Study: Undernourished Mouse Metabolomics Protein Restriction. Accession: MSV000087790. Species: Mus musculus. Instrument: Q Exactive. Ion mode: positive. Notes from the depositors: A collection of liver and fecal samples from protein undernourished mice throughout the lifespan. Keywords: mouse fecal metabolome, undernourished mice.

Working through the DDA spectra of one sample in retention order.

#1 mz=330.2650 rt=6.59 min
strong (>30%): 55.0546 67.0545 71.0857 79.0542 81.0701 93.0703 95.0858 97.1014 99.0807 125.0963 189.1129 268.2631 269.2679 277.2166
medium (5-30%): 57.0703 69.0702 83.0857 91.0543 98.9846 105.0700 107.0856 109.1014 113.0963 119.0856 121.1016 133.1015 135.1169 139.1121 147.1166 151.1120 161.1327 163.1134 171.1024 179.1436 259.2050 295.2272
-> Composition C18H36NO4+; not identified further.
Peaks: 55.0546 C4H7+; 57.0703 C4H9+; 67.0545 C5H7+; 69.0702 C5H9+; 71.0857 C5H11+; 79.0542 C6H7+; 81.0701 C6H9+; 83.0857 C6H11+; 91.0543 C7H7+; 93.0703 C7H9+; 95.0858 C7H11+; 97.1014 C7H13+; 99.0807 C6H11O+; 105.0700 C8H9+; 107.0856 C8H11+; 109.1014 C8H13+; 113.0963 C7H13O+; 119.0856 C9H11+; 121.1016 C9H13+; 125.0963 C8H13O+; 133.1015 C10H13+; 135.1169 C10H15+; 139.1121 C9H15O+; 147.1166 C11H15+; 151.1120 C10H15O+; 161.1327 C12H17+; 171.1024 C9H15O3+; 179.1436 C12H19O+; 189.1129 C9H17O4+; 268.2631 C17H34NO+ (CH2O3 lost); 277.2166 C18H29O2+ (2 H2O + NH3 lost); 295.2272 C18H31O3+ (H2O + NH3 lost)

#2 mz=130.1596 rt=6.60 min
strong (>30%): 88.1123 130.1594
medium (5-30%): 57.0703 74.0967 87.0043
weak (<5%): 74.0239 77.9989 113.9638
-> Composition C8H20N+; not identified further.
Peaks: 57.0703 C4H9+ (C4H11N lost); 74.0967 C4H12N+ (C4H8 lost); 88.1123 C5H14N+ (C3H6 lost); 130.1594 C8H20N+ precursor

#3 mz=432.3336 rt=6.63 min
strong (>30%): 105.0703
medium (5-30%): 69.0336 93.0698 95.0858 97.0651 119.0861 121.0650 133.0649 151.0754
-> Tentative composition C23H46NO6+. This ion alone may not settle the call.
Peaks: 69.0336 C4H5O+; 93.0698 C7H9+; 95.0858 C7H11+; 97.0651 C6H9O+; 105.0703 C8H9+; 119.0861 C9H11+; 121.0650 C8H9O+; 133.0649 C9H9O+; 151.0754 C9H11O2+
